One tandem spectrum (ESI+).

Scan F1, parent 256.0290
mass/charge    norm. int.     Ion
189.9820       10000          C7H6Cl2NO+ from *NC(=O)c1cc(Cl)cc(Cl)c1
172.9556       5645           C7H3Cl2O+ from *C(=O)c1cc(Cl)cc(Cl)c1
256.0290       3806           C12H12Cl2NO+ precursor
67.0543        1189           C5H7+ from *C(C)(C)C#C
65.0387        410            C5H5+
146.9762       310            C6H5Cl2+ from *c1cc(Cl)cc(Cl)c1
Result: C12H11Cl2NO, seen as [M+H]+. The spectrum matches Propyzamide, c1(Cl)cc(Cl)cc(C(=O)NC(C)(C)C#C)c1 (MSI level 2).
